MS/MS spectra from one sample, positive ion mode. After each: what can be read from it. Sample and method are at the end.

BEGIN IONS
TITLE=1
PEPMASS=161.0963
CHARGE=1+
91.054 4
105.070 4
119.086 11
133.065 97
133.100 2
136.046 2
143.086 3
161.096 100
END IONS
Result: Composition C11H13O+; not identified further. Retention time: 473 s.
Annotated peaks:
  m/z 119.086 C9H11+ (loss of C2H2O)
  m/z 133.065 C9H9O+ (loss of C2H4)
  m/z 161.096 precursor

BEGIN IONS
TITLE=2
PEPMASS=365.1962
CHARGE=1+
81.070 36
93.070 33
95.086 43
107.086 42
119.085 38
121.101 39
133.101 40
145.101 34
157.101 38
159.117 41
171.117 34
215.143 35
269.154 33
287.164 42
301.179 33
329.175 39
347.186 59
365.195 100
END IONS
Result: C20H29O6+; most likely C20H28O6 as [M+H]+. No structure assigned. Retention time: 473 s.
Annotated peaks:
  m/z 81.070 C6H9+
  m/z 93.070 C7H9+
  m/z 95.086 C7H11+
  m/z 107.086 C8H11+
  m/z 119.085 C9H11+
  m/z 121.101 C9H13+
  m/z 133.101 C10H13+
  m/z 145.101 C11H13+
  m/z 157.101 C12H13+
  m/z 159.117 C12H15+
  m/z 171.117 C13H15+ (loss of C7H14O6)
  m/z 215.143 C15H19O+ (loss of C5H10O5)
  m/z 269.154 C18H21O2+ (loss of C2H8O4)
  m/z 287.164 C18H23O3+ (loss of C2H6O3)
  m/z 301.179 C19H25O3+ (loss of CH2O2 + H2O)
  m/z 329.175 C20H25O4+ (loss of 2 H2O)
  m/z 347.186 C20H27O5+ (loss of H2O)
  m/z 365.195 precursor

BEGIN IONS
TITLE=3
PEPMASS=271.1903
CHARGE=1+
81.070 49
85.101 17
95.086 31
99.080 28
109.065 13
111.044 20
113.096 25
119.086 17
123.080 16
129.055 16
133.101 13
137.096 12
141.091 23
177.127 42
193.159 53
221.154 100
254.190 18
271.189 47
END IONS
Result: C15H27O4+; most likely C15H26O4 as [M+H]+. No structure assigned. Retention time: 477 s.
Annotated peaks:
  m/z 81.070 C6H9+ (loss of C9H18O4)
  m/z 85.101 C6H13+ (loss of C9H14O4)
  m/z 95.086 C7H11+ (loss of C8H16O4)
  m/z 99.080 C6H11O+ (loss of C9H16O3)
  m/z 109.065 C7H9O+ (loss of C8H18O3)
  m/z 111.044 C6H7O2+ (loss of C9H20O2)
  m/z 113.096 C7H13O+ (loss of C8H14O3)
  m/z 119.086 C9H11+ (loss of C6H16O4)
  m/z 123.080 C8H11O+ (loss of C7H16O3)
  m/z 129.055 C6H9O3+ (loss of C9H18O)
  m/z 133.101 C10H13+ (loss of C5H14O4)
  m/z 137.096 C9H13O+ (loss of C6H14O3)
  m/z 141.091 C8H13O2+ (loss of C7H14O2)
  m/z 177.127 C12H17O+ (loss of C3H10O3)
  m/z 193.159 C13H21O+ (loss of C2H6O3)
  m/z 221.154 C14H21O2+ (loss of CH6O2)
  m/z 271.189 precursor

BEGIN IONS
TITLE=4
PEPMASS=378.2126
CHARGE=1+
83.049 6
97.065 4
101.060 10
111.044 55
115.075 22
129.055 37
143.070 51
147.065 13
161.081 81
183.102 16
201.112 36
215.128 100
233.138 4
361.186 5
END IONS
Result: C17H32NO8+; most likely C17H28O8 as [M+NH4]+. No structure assigned. Retention time: 479 s.
Candidates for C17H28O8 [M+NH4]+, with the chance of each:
  COC(=O)CCCCC(=O)OCCCCOC(=O)CCCCC(=O)O (in silico) 7%
  O=C(O)CCCCCC(=O)OCCCCOC(=O)CCCCC(=O)O (in silico) 4%
  other 89%
Annotated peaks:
  m/z 83.049 C5H7O+
  m/z 97.065 C6H9O+
  m/z 101.060 C5H9O2+
  m/z 111.044 C6H7O2+
  m/z 115.075 C6H11O2+
  m/z 129.055 C6H9O3+
  m/z 143.070 C7H11O3+
  m/z 147.065 C6H11O4+
  m/z 161.081 C7H13O4+
  m/z 183.102 C10H15O3+ (loss of C7H17NO5)
  m/z 201.112 C10H17O4+ (loss of C7H15NO4)
  m/z 215.128 C11H19O4+ (loss of C6H13NO4)
  m/z 233.138 C11H21O5+ (loss of C6H11NO3)
  m/z 361.186 C17H29O8+ (loss of NH3)

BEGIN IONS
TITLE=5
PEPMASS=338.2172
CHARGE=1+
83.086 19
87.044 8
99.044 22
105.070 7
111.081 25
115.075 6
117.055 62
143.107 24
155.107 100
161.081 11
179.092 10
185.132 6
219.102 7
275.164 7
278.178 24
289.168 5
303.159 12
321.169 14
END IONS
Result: C15H32NO7+; most likely C15H28O7 as [M+NH4]+. No structure assigned. Retention time: 480 s.
Annotated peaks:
  m/z 83.086 C6H11+
  m/z 87.044 C4H7O2+
  m/z 99.044 C5H7O2+
  m/z 105.070 C8H9+
  m/z 111.081 C7H11O+
  m/z 115.075 C6H11O2+
  m/z 117.055 C5H9O3+
  m/z 143.107 C8H15O2+ (loss of C7H17NO5)
  m/z 155.107 C9H15O2+ (loss of C6H17NO5)
  m/z 161.081 C7H13O4+ (loss of C8H19NO3)
  m/z 179.092 C7H15O5+ (loss of C8H17NO2)
  m/z 185.132 C14H17+ (loss of CH15NO7)

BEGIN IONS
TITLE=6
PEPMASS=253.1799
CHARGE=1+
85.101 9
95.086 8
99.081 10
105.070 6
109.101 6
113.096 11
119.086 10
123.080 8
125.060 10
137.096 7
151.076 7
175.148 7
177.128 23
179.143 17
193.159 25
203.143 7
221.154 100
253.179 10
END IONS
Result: Composition C15H25O3+; not identified further. Likely class: Fatty Acyls. Retention time: 481 s.
Annotated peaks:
  m/z 85.101 C6H13+ (loss of C9H12O3)
  m/z 95.086 C7H11+ (loss of C8H14O3)
  m/z 99.081 C6H11O+ (loss of C9H14O2)
  m/z 105.070 C8H9+ (loss of C7H16O3)
  m/z 109.101 C8H13+ (loss of C7H12O3)
  m/z 113.096 C7H13O+ (loss of C8H12O2)
  m/z 119.086 C9H11+ (loss of C6H14O3)
  m/z 123.080 C8H11O+ (loss of C7H14O2)
  m/z 125.060 C7H9O2+ (loss of C8H16O)
  m/z 137.096 C9H13O+ (loss of C6H12O2)
  m/z 151.076 C9H11O2+ (loss of C6H14O)
  m/z 175.148 C13H19+ (loss of C2H6O3)
  m/z 177.128 C12H17O+ (loss of C3H8O2)
  m/z 179.143 C12H19O+ (loss of C3H6O2)
  m/z 193.159 C13H21O+ (loss of C2H4O2)
  m/z 203.143 C14H19O+ (loss of CH6O2)
  m/z 221.154 C14H21O2+ (loss of CH4O)
  m/z 253.179 precursor

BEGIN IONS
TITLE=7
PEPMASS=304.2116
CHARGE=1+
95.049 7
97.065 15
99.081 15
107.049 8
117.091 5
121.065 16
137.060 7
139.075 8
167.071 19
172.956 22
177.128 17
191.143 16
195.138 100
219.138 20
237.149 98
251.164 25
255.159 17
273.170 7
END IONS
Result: C15H30NO5+; most likely C15H26O5 as [M+NH4]+. No structure assigned. Retention time: 481 s.
Annotated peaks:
  m/z 95.049 C6H7O+
  m/z 97.065 C6H9O+
  m/z 99.081 C6H11O+
  m/z 107.049 C7H7O+ (loss of C8H23NO4)
  m/z 117.091 C6H13O2+ (loss of C9H17NO3)
  m/z 121.065 C8H9O+ (loss of C7H21NO4)
  m/z 137.060 C8H9O2+ (loss of C7H21NO3)
  m/z 139.075 C8H11O2+ (loss of C7H19NO3)
  m/z 167.071 C9H11O3+ (loss of C6H19NO2)
  m/z 177.128 C12H17O+ (loss of C3H13NO4)
  m/z 191.143 C13H19O+ (loss of C2H11NO4)
  m/z 195.138 C12H19O2+ (loss of C3H11NO3)
  m/z 219.138 C14H19O2+ (loss of CH11NO3)
  m/z 237.149 C14H21O3+ (loss of CH9NO2)
  m/z 251.164 C15H23O3+ (loss of 2 H2O + NH3)
  m/z 255.159 C14H23O4+ (loss of CH7NO)
  m/z 273.170 C14H25O5+ (loss of CH5N)

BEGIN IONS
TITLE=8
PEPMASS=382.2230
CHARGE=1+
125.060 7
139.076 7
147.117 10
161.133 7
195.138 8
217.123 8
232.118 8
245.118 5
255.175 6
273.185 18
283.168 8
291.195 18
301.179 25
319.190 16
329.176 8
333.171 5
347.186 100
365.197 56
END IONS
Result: C20H32NO6+; most likely C20H28O6 as [M+NH4]+. No structure assigned. Retention time: 483 s.
Annotated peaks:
  m/z 125.060 C7H9O2+
  m/z 139.076 C8H11O2+
  m/z 147.117 C11H15+
  m/z 161.133 C12H17+
  m/z 195.138 C12H19O2+ (loss of C8H13NO4)
  m/z 217.123 C14H17O2+ (loss of C6H15NO4)
  m/z 232.118 C10H18NO5+ (loss of C10H14O)
  m/z 255.175 C18H23O+ (loss of C2H9NO5)
  m/z 273.185 C18H25O2+ (loss of C2H7NO4)
  m/z 291.195 C18H27O3+ (loss of C2H5NO3)
  m/z 301.179 C19H25O3+ (loss of CH7NO3)
  m/z 319.190 C19H27O4+ (loss of CH5NO2)
  m/z 329.176 C20H25O4+ (loss of 2 H2O + NH3)
  m/z 333.171 C19H25O5+ (loss of CH7NO)
  m/z 347.186 C20H27O5+ (loss of H2O + NH3)
  m/z 365.197 C20H29O6+ (loss of NH3)

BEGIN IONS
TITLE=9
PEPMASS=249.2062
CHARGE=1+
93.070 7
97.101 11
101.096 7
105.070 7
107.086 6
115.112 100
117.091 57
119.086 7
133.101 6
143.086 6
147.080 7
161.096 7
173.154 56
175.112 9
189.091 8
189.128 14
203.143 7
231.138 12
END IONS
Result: C13H29O4+; most likely C13H28O4 as [M+H]+. No structure assigned. Retention time: 485 s.
Annotated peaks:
  m/z 93.070 C7H9+ (loss of C6H20O4)
  m/z 97.101 C7H13+ (loss of C6H16O4)
  m/z 101.096 C6H13O+ (loss of C7H16O3)
  m/z 105.070 C8H9+ (loss of C5H20O4)
  m/z 107.086 C8H11+ (loss of C5H18O4)
  m/z 115.112 C7H15O+ (loss of C6H14O3)
  m/z 117.091 C6H13O2+ (loss of C7H16O2)
  m/z 119.086 C9H11+ (loss of C4H18O4)
  m/z 133.101 C10H13+ (loss of C3H16O4)
  m/z 173.154 C10H21O2+ (loss of C3H8O2)

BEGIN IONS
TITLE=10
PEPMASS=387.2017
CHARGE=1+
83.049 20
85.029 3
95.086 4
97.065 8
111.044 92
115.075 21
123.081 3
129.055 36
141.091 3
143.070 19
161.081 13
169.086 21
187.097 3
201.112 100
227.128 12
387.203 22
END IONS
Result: Ion formula probably C19H31O8+. Retention time: 485 s.
Annotated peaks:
  m/z 83.049 C5H7O+
  m/z 97.065 C6H9O+
  m/z 111.044 C6H7O2+
  m/z 115.075 C6H11O2+
  m/z 129.055 C6H9O3+
  m/z 143.070 C7H11O3+
  m/z 161.081 C7H13O4+
  m/z 169.086 C9H13O3+
  m/z 201.112 C10H17O4+ (loss of C9H14O4)
  m/z 227.128 C12H19O4+ (loss of C7H12O4)
  m/z 387.203 precursor

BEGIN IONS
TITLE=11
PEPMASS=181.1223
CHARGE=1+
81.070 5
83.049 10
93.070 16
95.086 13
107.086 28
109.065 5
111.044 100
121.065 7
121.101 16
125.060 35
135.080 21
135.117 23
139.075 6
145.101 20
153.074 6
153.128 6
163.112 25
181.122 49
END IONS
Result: Composition C11H17O2+; not identified further. Retention time: 486 s.
Annotated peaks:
  m/z 81.070 C6H9+ (loss of C5H8O2)
  m/z 83.049 C5H7O+ (loss of C6H10O)
  m/z 93.070 C7H9+ (loss of C4H8O2)
  m/z 95.086 C7H11+ (loss of C4H6O2)
  m/z 107.086 C8H11+ (loss of C3H6O2)
  m/z 109.065 C7H9O+ (loss of C4H8O)
  m/z 111.044 C6H7O2+ (loss of C5H10)
  m/z 121.065 C8H9O+ (loss of C3H8O)
  m/z 121.101 C9H13+ (loss of C2H4O2)
  m/z 125.060 C7H9O2+ (loss of C4H8)
  m/z 135.080 C9H11O+ (loss of C2H6O)
  m/z 135.117 C10H15+ (loss of CH2O2)
  m/z 139.075 C8H11O2+ (loss of C3H6)
  m/z 145.101 C11H13+ (loss of 2 H2O)
  m/z 153.128 C10H17O+ (loss of CO)
  m/z 163.112 C11H15O+ (loss of H2O)
  m/z 181.122 precursor

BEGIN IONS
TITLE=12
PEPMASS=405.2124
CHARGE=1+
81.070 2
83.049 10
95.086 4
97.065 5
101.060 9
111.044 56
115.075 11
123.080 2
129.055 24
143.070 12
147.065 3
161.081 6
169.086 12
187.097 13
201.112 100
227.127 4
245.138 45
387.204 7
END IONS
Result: C19H33O9+; most likely C19H32O9 as [M+H]+. No structure assigned. Retention time: 487 s.
Annotated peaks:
  m/z 83.049 C5H7O+
  m/z 97.065 C6H9O+
  m/z 101.060 C5H9O2+
  m/z 111.044 C6H7O2+
  m/z 115.075 C6H11O2+
  m/z 129.055 C6H9O3+
  m/z 143.070 C7H11O3+
  m/z 161.081 C7H13O4+
  m/z 169.086 C9H13O3+
  m/z 187.097 C9H15O4+
  m/z 201.112 C10H17O4+
  m/z 245.138 C12H21O5+ (loss of C7H12O4)

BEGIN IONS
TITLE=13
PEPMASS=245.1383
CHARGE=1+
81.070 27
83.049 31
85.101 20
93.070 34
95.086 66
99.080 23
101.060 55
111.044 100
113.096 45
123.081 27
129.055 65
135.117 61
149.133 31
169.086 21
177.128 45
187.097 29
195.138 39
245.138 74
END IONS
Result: Ion formula probably C12H21O5+. Retention time: 487 s.
Annotated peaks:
  m/z 81.070 C6H9+ (loss of C6H12O5)
  m/z 83.049 C5H7O+ (loss of C7H14O4)
  m/z 85.101 C6H13+ (loss of C6H8O5)
  m/z 93.070 C7H9+ (loss of C5H12O5)
  m/z 95.086 C7H11+ (loss of C5H10O5)
  m/z 99.080 C6H11O+ (loss of C6H10O4)
  m/z 101.060 C5H9O2+ (loss of C7H12O3)
  m/z 111.044 C6H7O2+ (loss of C6H14O3)
  m/z 113.096 C7H13O+ (loss of C5H8O4)
  m/z 123.081 C8H11O+ (loss of C4H10O4)
  m/z 129.055 C6H9O3+ (loss of C6H12O2)
  m/z 135.117 C10H15+ (loss of C2H6O5)
  m/z 149.133 C11H17+ (loss of CH4O5)
  m/z 169.086 C9H13O3+ (loss of C3H8O2)
  m/z 187.097 C9H15O4+ (loss of C3H6O)
  m/z 245.138 precursor

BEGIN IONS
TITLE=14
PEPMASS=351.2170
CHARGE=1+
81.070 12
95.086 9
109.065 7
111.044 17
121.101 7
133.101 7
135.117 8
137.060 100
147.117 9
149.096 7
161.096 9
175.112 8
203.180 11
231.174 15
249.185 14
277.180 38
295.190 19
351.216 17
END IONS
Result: Composition C20H31O5+; not identified further. Retention time: 488 s.
Annotated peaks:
  m/z 81.070 C6H9+
  m/z 95.086 C7H11+
  m/z 109.065 C7H9O+
  m/z 111.044 C6H7O2+
  m/z 121.101 C9H13+
  m/z 133.101 C10H13+
  m/z 135.117 C10H15+
  m/z 137.060 C8H9O2+
  m/z 147.117 C11H15+
  m/z 149.096 C10H13O+
  m/z 161.096 C11H13O+ (loss of C9H18O4)
  m/z 175.112 C12H15O+ (loss of C8H16O4)
  m/z 203.180 C15H23+ (loss of C5H8O5)
  m/z 231.174 C16H23O+ (loss of C4H8O4)
  m/z 249.185 C16H25O2+ (loss of C4H6O3)
  m/z 277.180 C17H25O3+ (loss of C3H6O2)
  m/z 295.190 C17H27O4+ (loss of C3H4O)
  m/z 351.216 precursor

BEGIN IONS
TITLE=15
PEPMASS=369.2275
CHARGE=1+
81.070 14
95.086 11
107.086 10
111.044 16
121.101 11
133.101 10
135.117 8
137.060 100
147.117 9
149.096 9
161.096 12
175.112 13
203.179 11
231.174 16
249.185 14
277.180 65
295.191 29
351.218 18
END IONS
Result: Composition C20H33O6+; not identified further. Retention time: 490 s.
Annotated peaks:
  m/z 81.070 C6H9+
  m/z 95.086 C7H11+
  m/z 107.086 C8H11+
  m/z 111.044 C6H7O2+
  m/z 121.101 C9H13+
  m/z 133.101 C10H13+
  m/z 135.117 C10H15+
  m/z 137.060 C8H9O2+
  m/z 147.117 C11H15+
  m/z 149.096 C10H13O+
  m/z 161.096 C11H13O+
  m/z 175.112 C12H15O+ (loss of C8H18O5)
  m/z 203.179 C15H23+ (loss of C5H10O6)
  m/z 231.174 C16H23O+ (loss of C4H10O5)
  m/z 249.185 C16H25O2+ (loss of C4H8O4)
  m/z 277.180 C17H25O3+ (loss of C3H8O3)
  m/z 295.191 C17H27O4+ (loss of C3H6O2)
  m/z 351.218 C20H31O5+ (loss of H2O)

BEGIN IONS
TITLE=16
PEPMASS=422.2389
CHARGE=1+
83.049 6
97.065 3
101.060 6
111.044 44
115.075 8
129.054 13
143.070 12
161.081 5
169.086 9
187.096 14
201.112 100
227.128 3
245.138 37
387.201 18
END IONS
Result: C19H36NO9+; most likely C19H32O9 as [M+NH4]+. No structure assigned. Retention time: 490 s.
Annotated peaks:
  m/z 83.049 C5H7O+
  m/z 101.060 C5H9O2+
  m/z 111.044 C6H7O2+
  m/z 115.075 C6H11O2+
  m/z 129.054 C6H9O3+
  m/z 143.070 C7H11O3+
  m/z 161.081 C7H13O4+
  m/z 169.086 C9H13O3+
  m/z 187.096 C9H15O4+
  m/z 201.112 C10H17O4+
  m/z 245.138 C12H21O5+ (loss of C7H15NO4)
  m/z 387.201 C19H31O8+ (loss of H2O + NH3)

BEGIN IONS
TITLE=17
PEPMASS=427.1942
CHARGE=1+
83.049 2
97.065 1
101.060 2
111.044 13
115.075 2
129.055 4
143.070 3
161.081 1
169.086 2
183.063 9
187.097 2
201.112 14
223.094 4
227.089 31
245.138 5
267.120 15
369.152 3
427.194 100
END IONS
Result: C19H32NaO9+; most likely C19H32O9 as [M+Na]+. No structure assigned. Retention time: 491 s.
Annotated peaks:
  m/z 83.049 C5H7O+
  m/z 101.060 C5H9O2+
  m/z 111.044 C6H7O2+
  m/z 115.075 C6H11O2+
  m/z 129.055 C6H9O3+
  m/z 143.070 C7H11O3+
  m/z 169.086 C9H13O3+
  m/z 183.063 C7H12NaO4+
  m/z 187.097 C9H15O4+
  m/z 201.112 C10H17O4+
  m/z 223.094 C10H16NaO4+
  m/z 227.089 C9H16NaO5+
  m/z 245.138 C12H21O5+ (loss of C7H11NaO4)
  m/z 267.120 C12H20NaO5+ (loss of C7H12O4)
  m/z 369.152 C16H26NaO8+ (loss of C3H6O)
  m/z 427.194 precursor

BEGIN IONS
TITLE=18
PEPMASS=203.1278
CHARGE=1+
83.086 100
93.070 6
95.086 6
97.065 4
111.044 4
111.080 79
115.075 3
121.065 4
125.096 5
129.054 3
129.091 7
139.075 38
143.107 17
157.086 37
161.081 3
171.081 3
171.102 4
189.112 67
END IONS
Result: C10H19O4+; most likely C10H18O4 as [M+H]+. No structure assigned. Likely class: Fatty Acyls. Retention time: 493 s.
Candidates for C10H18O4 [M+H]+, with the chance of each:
  8-ethoxy-8-oxooctanoic acid, CCOC(=O)CCCCCCC(=O)O 18%
  Dimethyl suberate, COC(=O)CCCCCCC(=O)OC 13%
  Sebacic acid, O=C(O)CCCCCCCCC(=O)O 9%
  COC(=O)CCCCCCCC(=O)O 8%
  other 52%
Annotated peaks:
  m/z 83.086 C6H11+ (loss of C4H8O4)
  m/z 93.070 C7H9+ (loss of C3H10O4)
  m/z 95.086 C7H11+ (loss of C3H8O4)
  m/z 111.044 C6H7O2+ (loss of C4H12O2)
  m/z 111.080 C7H11O+ (loss of C3H8O3)
  m/z 121.065 C8H9O+ (loss of C2H10O3)
  m/z 125.096 C8H13O+ (loss of C2H6O3)
  m/z 129.091 C7H13O2+ (loss of C3H6O2)
  m/z 139.075 C8H11O2+ (loss of C2H8O2)
  m/z 143.107 C8H15O2+ (loss of C2H4O2)
  m/z 157.086 C8H13O3+ (loss of C2H6O)
  m/z 171.102 C9H15O3+ (loss of CH4O)
  m/z 189.112 C9H17O4+ (loss of CH2)

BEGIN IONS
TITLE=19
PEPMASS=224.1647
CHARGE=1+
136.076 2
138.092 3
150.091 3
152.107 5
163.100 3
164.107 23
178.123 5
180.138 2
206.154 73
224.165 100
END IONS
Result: C13H22NO2+; most likely C13H21NO2 as [M+H]+. No structure assigned. Retention time: 493 s.
Annotated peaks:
  m/z 138.092 C8H12NO+ (loss of C5H10O)
  m/z 152.107 C9H14NO+ (loss of C4H8O)
  m/z 164.107 C10H14NO+ (loss of C3H8O)
  m/z 178.123 C11H16NO+ (loss of C2H6O)
  m/z 206.154 C13H20NO+ (loss of H2O)
  m/z 224.165 precursor

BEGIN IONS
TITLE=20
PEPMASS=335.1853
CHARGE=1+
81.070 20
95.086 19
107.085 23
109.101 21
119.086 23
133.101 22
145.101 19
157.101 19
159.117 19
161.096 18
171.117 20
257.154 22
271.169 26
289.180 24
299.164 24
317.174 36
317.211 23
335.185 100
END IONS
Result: Composition C19H27O5+; not identified further. Retention time: 495 s.
Annotated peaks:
  m/z 81.070 C6H9+
  m/z 95.086 C7H11+
  m/z 107.085 C8H11+
  m/z 109.101 C8H13+
  m/z 119.086 C9H11+
  m/z 133.101 C10H13+
  m/z 145.101 C11H13+ (loss of C8H14O5)
  m/z 157.101 C12H13+ (loss of C7H14O5)
  m/z 159.117 C12H15+ (loss of C7H12O5)
  m/z 161.096 C11H13O+ (loss of C8H14O4)
  m/z 171.117 C13H15+ (loss of C6H12O5)
  m/z 257.154 C17H21O2+ (loss of C2H6O3)
  m/z 271.169 C18H23O2+ (loss of CH2O2 + H2O)
  m/z 289.180 C18H25O3+ (loss of CH2O2)
  m/z 299.164 C19H23O3+ (loss of 2 H2O)
  m/z 317.174 C19H25O4+ (loss of H2O)
  m/z 335.185 precursor

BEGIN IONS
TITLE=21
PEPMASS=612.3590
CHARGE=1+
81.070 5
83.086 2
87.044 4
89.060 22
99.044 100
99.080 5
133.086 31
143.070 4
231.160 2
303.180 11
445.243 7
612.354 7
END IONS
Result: C28H54NO13+; most likely C28H50O13 as [M+NH4]+. No structure assigned. Retention time: 497 s.
Annotated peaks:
  m/z 81.070 C6H9+
  m/z 87.044 C4H7O2+
  m/z 89.060 C4H9O2+
  m/z 99.044 C5H7O2+
  m/z 99.080 C6H11O+
  m/z 133.086 C6H13O3+
  m/z 303.180 C15H27O6+
  m/z 612.354 precursor

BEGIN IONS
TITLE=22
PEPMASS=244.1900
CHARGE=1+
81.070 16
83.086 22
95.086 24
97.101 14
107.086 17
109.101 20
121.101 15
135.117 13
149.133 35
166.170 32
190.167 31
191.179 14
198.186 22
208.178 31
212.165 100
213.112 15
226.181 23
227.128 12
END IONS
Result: Composition C13H26NO3+; not identified further. Retention time: 498 s.
Annotated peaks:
  m/z 81.070 C6H9+ (loss of C7H17NO3)
  m/z 83.086 C6H11+ (loss of C7H15NO3)
  m/z 95.086 C7H11+ (loss of C6H15NO3)
  m/z 97.101 C7H13+ (loss of C6H13NO3)
  m/z 107.086 C8H11+ (loss of C5H15NO3)
  m/z 109.101 C8H13+ (loss of C5H13NO3)
  m/z 121.101 C9H13+ (loss of C4H13NO3)
  m/z 135.117 C10H15+ (loss of C3H11NO3)
  m/z 149.133 C11H17+ (loss of C2H9NO3)
  m/z 198.186 C12H24NO+ (loss of CH2O2)
  m/z 212.165 C12H22NO2+ (loss of CH4O)
  m/z 226.181 C13H24NO2+ (loss of H2O)

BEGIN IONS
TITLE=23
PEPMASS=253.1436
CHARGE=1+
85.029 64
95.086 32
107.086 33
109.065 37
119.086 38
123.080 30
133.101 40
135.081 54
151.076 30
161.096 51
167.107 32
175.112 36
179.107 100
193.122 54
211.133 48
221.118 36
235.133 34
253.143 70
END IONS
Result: C14H21O4+ fits the precursor and fragments; [M+H]+ of C14H20O4. Structure not assigned. Retention time: 498 s.
Annotated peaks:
  m/z 85.029 C4H5O2+ (loss of C10H16O2)
  m/z 95.086 C7H11+ (loss of C7H10O4)
  m/z 107.086 C8H11+ (loss of C6H10O4)
  m/z 109.065 C7H9O+ (loss of C7H12O3)
  m/z 119.086 C9H11+ (loss of C5H10O4)
  m/z 123.080 C8H11O+ (loss of C6H10O3)
  m/z 133.101 C10H13+ (loss of C4H8O4)
  m/z 135.081 C9H11O+ (loss of C5H10O3)
  m/z 151.076 C9H11O2+ (loss of C5H10O2)
  m/z 161.096 C11H13O+ (loss of C3H8O3)
  m/z 167.107 C10H15O2+ (loss of C4H6O2)
  m/z 175.112 C12H15O+ (loss of C2H6O3)
  m/z 179.107 C11H15O2+ (loss of C3H6O2)
  m/z 193.122 C12H17O2+ (loss of C2H4O2)
  m/z 211.133 C12H19O3+ (loss of C2H2O)
  m/z 221.118 C13H17O3+ (loss of CH4O)
  m/z 235.133 C14H19O3+ (loss of H2O)
  m/z 253.143 precursor

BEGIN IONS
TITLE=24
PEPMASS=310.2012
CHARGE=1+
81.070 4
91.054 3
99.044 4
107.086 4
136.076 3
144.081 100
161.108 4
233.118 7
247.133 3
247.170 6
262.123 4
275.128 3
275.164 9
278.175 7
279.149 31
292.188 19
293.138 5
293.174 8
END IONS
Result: Composition C17H28NO4+; not identified further. Retention time: 499 s.
Annotated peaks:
  m/z 233.118 C14H17O3+ (loss of C3H11NO)
  m/z 247.170 C16H23O2+ (loss of CH5NO2)
  m/z 275.164 C17H23O3+ (loss of H2O + NH3)
  m/z 278.175 C16H24NO3+ (loss of CH4O)
  m/z 293.174 C17H25O4+ (loss of NH3)

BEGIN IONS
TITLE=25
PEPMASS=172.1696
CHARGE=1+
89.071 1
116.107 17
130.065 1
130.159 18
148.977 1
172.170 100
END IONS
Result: C10H22NO+; most likely C10H21NO as [M+H]+. No structure assigned. Likely class: Carboxylic acids and derivatives. Retention time: 502 s.
Candidates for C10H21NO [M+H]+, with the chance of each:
  N,N-Dibutylacetamide, CCCCN(CCCC)C(C)=O 17%
  other 83%
Annotated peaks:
  m/z 116.107 C6H14NO+ (loss of C4H8)
  m/z 130.159 C8H20N+ (loss of C2H2O)
  m/z 172.170 precursor

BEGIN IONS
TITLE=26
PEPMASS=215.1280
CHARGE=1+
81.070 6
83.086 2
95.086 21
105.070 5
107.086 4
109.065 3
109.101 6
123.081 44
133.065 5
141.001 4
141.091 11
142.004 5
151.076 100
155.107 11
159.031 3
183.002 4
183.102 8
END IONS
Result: C11H19O4+; most likely C11H18O4 as [M+H]+. No structure assigned. Retention time: 505 s.
Candidates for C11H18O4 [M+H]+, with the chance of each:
  COC(=O)CCC=CCCCC(=O)OC (in silico) 11%
  dimethyl 2-(4-methylpent-4-enyl)propanedioate, C=C(C)CCCC(C(=O)OC)C(=O)OC 9%
  dimethyl (Z)-3-methyloct-2-enedioate, COC(=O)C=C(C)CCCCC(=O)OC 4%
  other 76%
Annotated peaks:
  m/z 81.070 C6H9+ (loss of C5H10O4)
  m/z 95.086 C7H11+ (loss of C4H8O4)
  m/z 105.070 C8H9+ (loss of C3H10O4)
  m/z 107.086 C8H11+ (loss of C3H8O4)
  m/z 109.101 C8H13+ (loss of C3H6O4)
  m/z 123.081 C8H11O+ (loss of C3H8O3)
  m/z 133.065 C9H9O+ (loss of C2H10O3)
  m/z 141.091 C8H13O2+ (loss of C3H6O2)
  m/z 151.076 C9H11O2+ (loss of C2H8O2)
  m/z 155.107 C9H15O2+ (loss of C2H4O2)
  m/z 183.102 C10H15O3+ (loss of CH4O)

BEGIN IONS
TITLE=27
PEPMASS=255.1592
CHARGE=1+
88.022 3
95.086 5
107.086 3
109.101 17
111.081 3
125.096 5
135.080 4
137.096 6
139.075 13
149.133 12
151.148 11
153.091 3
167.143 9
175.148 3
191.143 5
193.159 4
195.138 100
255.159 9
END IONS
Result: Composition C14H23O4+; not identified further. Retention time: 506 s.
Annotated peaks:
  m/z 95.086 C7H11+ (loss of C7H12O4)
  m/z 109.101 C8H13+ (loss of C6H10O4)
  m/z 125.096 C8H13O+ (loss of C6H10O3)
  m/z 137.096 C9H13O+ (loss of C5H10O3)
  m/z 139.075 C8H11O2+ (loss of C6H12O2)
  m/z 149.133 C11H17+ (loss of C3H6O4)
  m/z 151.148 C11H19+ (loss of C3H4O4)
  m/z 167.143 C11H19O+ (loss of C3H4O3)
  m/z 191.143 C13H19O+ (loss of CH2O2 + H2O)
  m/z 193.159 C13H21O+ (loss of CH2O3)
  m/z 195.138 C12H19O2+ (loss of C2H4O2)
  m/z 255.159 precursor

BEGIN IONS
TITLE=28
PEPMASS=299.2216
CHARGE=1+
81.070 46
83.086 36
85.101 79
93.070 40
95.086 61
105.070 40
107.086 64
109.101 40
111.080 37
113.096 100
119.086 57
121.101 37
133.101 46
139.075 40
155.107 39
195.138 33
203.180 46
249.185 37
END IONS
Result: C17H31O4+; most likely C17H30O4 as [M+H]+. No structure assigned. Retention time: 506 s.
Annotated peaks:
  m/z 81.070 C6H9+
  m/z 83.086 C6H11+
  m/z 85.101 C6H13+
  m/z 93.070 C7H9+
  m/z 95.086 C7H11+
  m/z 105.070 C8H9+ (loss of C9H22O4)
  m/z 107.086 C8H11+ (loss of C9H20O4)
  m/z 109.101 C8H13+ (loss of C9H18O4)
  m/z 111.080 C7H11O+ (loss of C10H20O3)
  m/z 113.096 C7H13O+ (loss of C10H18O3)
  m/z 119.086 C9H11+ (loss of C8H20O4)
  m/z 121.101 C9H13+ (loss of C8H18O4)
  m/z 133.101 C10H13+ (loss of C7H18O4)
  m/z 139.075 C8H11O2+ (loss of C9H20O2)
  m/z 155.107 C9H15O2+ (loss of C8H16O2)
  m/z 195.138 C12H19O2+ (loss of C5H12O2)
  m/z 203.180 C15H23+ (loss of C2H8O4)
  m/z 249.185 C16H25O2+ (loss of CH6O2)

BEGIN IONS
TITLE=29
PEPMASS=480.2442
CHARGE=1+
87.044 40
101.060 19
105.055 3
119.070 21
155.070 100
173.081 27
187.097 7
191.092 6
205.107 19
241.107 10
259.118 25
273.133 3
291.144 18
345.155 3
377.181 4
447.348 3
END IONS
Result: C21H38NO11+; most likely C21H34O11 as [M+NH4]+. No structure assigned. Retention time: 512 s.
Candidates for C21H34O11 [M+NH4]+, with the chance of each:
  COC(=O)CC(C)OC(=O)CC(C)OC(=O)CC(C)OC(=O)CC(C)OC(=O)CC(C)O (in silico) 18%
  other 82%
Annotated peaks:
  m/z 87.044 C4H7O2+
  m/z 101.060 C5H9O2+
  m/z 119.070 C5H11O3+
  m/z 155.070 C8H11O3+
  m/z 173.081 C8H13O4+
  m/z 187.097 C9H15O4+
  m/z 191.092 C8H15O5+
  m/z 205.107 C9H17O5+
  m/z 241.107 C12H17O5+
  m/z 259.118 C12H19O6+
  m/z 291.144 C13H23O7+ (loss of C8H15NO4)

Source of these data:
Source given for the study: environmental samples
Acquired on: Q Exactive
Study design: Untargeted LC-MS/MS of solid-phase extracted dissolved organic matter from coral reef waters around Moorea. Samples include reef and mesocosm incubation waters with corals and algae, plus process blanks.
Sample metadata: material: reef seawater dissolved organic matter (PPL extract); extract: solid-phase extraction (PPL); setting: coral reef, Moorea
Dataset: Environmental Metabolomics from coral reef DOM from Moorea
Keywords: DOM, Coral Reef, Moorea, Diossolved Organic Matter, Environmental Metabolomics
